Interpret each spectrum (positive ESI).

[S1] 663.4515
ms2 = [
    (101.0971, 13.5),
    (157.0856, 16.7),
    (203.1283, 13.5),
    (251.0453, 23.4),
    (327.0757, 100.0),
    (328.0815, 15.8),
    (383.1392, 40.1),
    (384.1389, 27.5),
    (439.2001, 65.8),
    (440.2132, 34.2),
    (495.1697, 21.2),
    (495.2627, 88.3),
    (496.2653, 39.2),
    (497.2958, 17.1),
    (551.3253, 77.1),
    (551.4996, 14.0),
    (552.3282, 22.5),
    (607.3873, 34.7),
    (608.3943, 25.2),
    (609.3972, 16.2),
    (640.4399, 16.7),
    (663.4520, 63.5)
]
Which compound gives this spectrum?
C42H63O4P, [M+H]+: Tris(2,4-di-tert-butylphenyl)phosphate or an isomer (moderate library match). CC(C)(C)c1cc(C(C)(C)C)ccc1OP(=O)(Oc1ccc(C(C)(C)C)cc1C(C)(C)C)Oc1ccc(C(C)(C)C)cc1C(C)(C)C. RT = 8.8 min.
Peaks:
327.0757 C18H16O4P+
383.1392 C22H24O4P+
439.2001 C26H32O4P+
495.2627 C30H40O4P+
551.3253 C34H48O4P+
607.3873 C38H56O4P+ (loss of C4H8)
663.4520 C42H64O4P+ (precursor)

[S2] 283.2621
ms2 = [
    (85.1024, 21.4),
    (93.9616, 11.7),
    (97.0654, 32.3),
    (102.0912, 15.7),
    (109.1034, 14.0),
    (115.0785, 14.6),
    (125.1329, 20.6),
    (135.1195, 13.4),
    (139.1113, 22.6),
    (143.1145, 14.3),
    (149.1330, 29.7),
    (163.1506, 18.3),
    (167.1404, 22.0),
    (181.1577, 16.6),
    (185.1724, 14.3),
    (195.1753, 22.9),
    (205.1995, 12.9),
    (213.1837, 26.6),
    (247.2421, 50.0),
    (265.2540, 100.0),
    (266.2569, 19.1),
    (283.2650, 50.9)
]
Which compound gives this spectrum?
Composition C18H35O2+; not identified further. Estimated probability 0.99. RT = 7.7 min.
Peaks:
85.1024 C6H13+
97.0654 C6H9O+
125.1329 C9H17+
139.1113 C9H15O+
149.1330 C11H17+
181.1577 C12H21O+
195.1753 C13H23O+ (loss of C5H12O)
213.1837 C13H25O2+ (loss of C5H10)
247.2421 C18H31+ (loss of 2 H2O)
265.2540 C18H33O+ (loss of H2O)
283.2650 C18H35O2+ (precursor)

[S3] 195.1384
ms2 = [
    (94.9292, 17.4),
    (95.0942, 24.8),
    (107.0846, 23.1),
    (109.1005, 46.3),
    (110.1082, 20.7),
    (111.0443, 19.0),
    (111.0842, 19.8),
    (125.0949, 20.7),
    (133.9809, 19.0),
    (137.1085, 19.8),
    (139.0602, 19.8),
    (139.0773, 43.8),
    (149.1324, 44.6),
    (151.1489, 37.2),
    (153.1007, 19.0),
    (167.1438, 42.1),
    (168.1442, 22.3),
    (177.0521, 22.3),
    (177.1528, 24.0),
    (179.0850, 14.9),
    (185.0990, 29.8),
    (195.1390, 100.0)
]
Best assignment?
Composition C12H19O2+; not identified further. Estimated probability 0.92. RT = 4.9 min.
Peaks:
107.0846 C8H11+ (loss of C4H8O2)
109.1005 C8H13+ (loss of C4H6O2)
111.0443 C6H7O2+ (loss of C6H12)
125.0949 C8H13O+ (loss of C4H6O)
139.0773 C8H11O2+ (loss of C4H8)
149.1324 C11H17+ (loss of CH2O2)
151.1489 C11H19+ (loss of CO2)
167.1438 C11H19O+ (loss of CO)
195.1390 C12H19O2+ (precursor)
Structure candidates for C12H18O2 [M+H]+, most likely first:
16% 1-methyl-2-propan-2-yl-4-oxatricyclo[4.2.1.03,7]nonan-5-one, CC(C)C1C2OC(=O)C3CC1(C)CC32
5% 2-propylspiro[3.5]nonane-1,3-dione, CCCC1C(=O)C2(CCCCC2)C1=O
3% 4,4,7,7-tetramethyl-5,6-dihydro-3H-1-benzofuran-2-one, CC1(C)CCC(C)(C)C2=C1CC(=O)O2
76% other

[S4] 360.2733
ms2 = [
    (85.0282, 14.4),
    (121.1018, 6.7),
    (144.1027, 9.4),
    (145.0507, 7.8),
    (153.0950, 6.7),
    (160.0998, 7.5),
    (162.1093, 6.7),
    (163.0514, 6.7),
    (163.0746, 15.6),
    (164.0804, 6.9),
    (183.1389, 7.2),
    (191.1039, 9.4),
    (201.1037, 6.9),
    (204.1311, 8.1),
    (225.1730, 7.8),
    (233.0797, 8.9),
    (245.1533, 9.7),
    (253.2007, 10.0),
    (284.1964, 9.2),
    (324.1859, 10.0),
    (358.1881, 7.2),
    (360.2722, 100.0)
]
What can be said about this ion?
[M+H]+ of CAR 12:0;O, C19H37NO5 (rule-based lipid annotation). The places of the oxygens and of any double bond are not determined. RT = 4.4 min.
Peaks:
85.0282 C4H5O2+
121.1018 C9H13+
144.1027 C7H14NO2+
145.0507 C6H9O4+
163.0746 C10H11O2+
183.1389 C11H19O2+
360.2722 C19H38NO5+ (precursor)

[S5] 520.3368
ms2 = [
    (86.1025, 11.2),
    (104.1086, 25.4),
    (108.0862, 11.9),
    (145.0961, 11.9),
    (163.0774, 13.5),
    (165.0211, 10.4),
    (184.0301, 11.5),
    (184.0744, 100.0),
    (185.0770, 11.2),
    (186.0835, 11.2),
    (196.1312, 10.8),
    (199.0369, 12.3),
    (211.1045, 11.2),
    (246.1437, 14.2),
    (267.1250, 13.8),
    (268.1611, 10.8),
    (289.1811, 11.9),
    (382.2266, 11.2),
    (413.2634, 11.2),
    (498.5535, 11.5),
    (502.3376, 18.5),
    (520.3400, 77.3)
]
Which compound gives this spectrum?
Lipid: LPC 18:2 (C26H50NO7P, [M+H]+). The chain is known only by its carbons and double bonds. RT = 5.7 min.
Peaks:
104.1086 C5H14NO+
196.1312 C11H18NO2+
413.2634 C19H42O7P+
520.3400 C26H51NO7P+ (precursor)

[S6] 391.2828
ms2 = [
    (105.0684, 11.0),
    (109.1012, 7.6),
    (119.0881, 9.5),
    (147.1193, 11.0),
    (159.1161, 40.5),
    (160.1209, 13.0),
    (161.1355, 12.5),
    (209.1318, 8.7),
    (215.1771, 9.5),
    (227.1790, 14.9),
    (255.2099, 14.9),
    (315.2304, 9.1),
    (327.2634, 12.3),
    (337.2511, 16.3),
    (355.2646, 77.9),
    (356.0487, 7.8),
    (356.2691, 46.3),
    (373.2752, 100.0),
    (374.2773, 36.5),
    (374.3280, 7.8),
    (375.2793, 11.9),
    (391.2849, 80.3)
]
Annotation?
Composition C24H39O4+; not identified further. Estimated probability 1.00. RT = 4.4 min.
Peaks:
105.0684 C8H9+
109.1012 C8H13+
159.1161 C12H15+
209.1318 C16H17+
215.1771 C16H23+
227.1790 C17H23+
255.2099 C19H27+
315.2304 C21H31O2+ (loss of C3H8O2)
337.2511 C24H33O+ (loss of 3 H2O)
355.2646 C24H35O2+ (loss of 2 H2O)
373.2752 C24H37O3+ (loss of H2O)
391.2849 C24H39O4+ (precursor)

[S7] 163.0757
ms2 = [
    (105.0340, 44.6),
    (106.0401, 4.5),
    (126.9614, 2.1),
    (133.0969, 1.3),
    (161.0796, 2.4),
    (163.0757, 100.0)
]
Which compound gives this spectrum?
Composition C10H11O2+; not identified further. Possibly formed in the source. Estimated probability 0.99. RT = 6.1 min.
Peaks:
105.0340 C7H5O+ (loss of C3H6O)
163.0757 C10H11O2+ (precursor)

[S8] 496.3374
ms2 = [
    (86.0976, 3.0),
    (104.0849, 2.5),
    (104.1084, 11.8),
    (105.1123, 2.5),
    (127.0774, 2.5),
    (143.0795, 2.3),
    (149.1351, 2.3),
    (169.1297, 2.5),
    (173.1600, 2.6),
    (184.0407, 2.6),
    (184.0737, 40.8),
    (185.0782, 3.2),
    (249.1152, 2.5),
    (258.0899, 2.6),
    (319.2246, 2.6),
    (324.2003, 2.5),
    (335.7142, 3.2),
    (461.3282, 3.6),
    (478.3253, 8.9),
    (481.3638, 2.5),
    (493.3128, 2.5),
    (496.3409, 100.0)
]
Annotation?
Fragments are those of a lysophosphatidylcholine. Mass fits LPC 16:0, C24H50NO7P, as [M+H]+. The spectrum gives chain length, not branching or attachment site. RT = 5.9 min.
Peaks:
86.0976 C5H12N+
104.1084 C5H14NO+
478.3253 C24H49NO6P+ (loss of H2O)
496.3409 C24H51NO7P+ (precursor)

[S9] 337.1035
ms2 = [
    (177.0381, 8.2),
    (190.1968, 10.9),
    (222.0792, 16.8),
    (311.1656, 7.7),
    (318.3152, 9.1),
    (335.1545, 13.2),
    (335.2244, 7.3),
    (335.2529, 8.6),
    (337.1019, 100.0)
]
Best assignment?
Not annotated. RT = 8.3 min

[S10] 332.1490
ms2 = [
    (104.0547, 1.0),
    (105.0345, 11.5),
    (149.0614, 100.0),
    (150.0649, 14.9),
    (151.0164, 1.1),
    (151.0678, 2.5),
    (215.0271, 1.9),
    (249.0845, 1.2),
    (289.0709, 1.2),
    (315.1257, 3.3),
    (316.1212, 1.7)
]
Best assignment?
C18H18O5, seen as [M+NH4]+; assigned to Diethylene glycol dibenzoate, O=C(OCCOCCOC(=O)c1ccccc1)c1ccccc1. Estimated probability 0.97. RT = 5.4 min.
Peaks:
105.0345 C7H5O+ benzoyl
149.0614 C9H9O2+ (*CCOC(=O)c1ccccc1)
Structure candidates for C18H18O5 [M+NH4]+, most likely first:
97% Diethylene glycol dibenzoate, O=C(OCCOCCOC(=O)c1ccccc1)c1ccccc1
3% other

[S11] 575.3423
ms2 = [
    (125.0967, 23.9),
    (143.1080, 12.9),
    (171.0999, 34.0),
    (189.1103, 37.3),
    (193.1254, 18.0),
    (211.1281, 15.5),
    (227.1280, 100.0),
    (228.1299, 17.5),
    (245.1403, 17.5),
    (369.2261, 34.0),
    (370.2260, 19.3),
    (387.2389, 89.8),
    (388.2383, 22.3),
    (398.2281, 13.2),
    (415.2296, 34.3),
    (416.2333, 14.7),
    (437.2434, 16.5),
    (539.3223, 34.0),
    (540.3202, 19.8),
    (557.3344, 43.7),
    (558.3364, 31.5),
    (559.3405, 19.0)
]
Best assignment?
Likely formula C29H50O11 ([M+H]+, ion C29H51O11+). Likely class: Glycerolipids. Estimated probability 0.92. RT = 5.1 min.
Peaks:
125.0967 C8H13O+
143.1080 C8H15O2+
171.0999 C9H15O3+
189.1103 C9H17O4+
227.1280 C12H19O4+
245.1403 C12H21O5+
369.2261 C20H33O6+
387.2389 C20H35O7+
415.2296 C21H35O8+
437.2434 C20H37O10+
539.3223 C29H47O9+ (loss of 2 H2O)
557.3344 C29H49O10+ (loss of H2O)

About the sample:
Study organism: Homo sapiens
Mass spectrometer: maXis
Material: shirt swab
Time: Week 11
Method: reverse phase C18, positive ESI, Maxis Impact II
Title: Lululemon clothes study
Tags: clothes, beauty
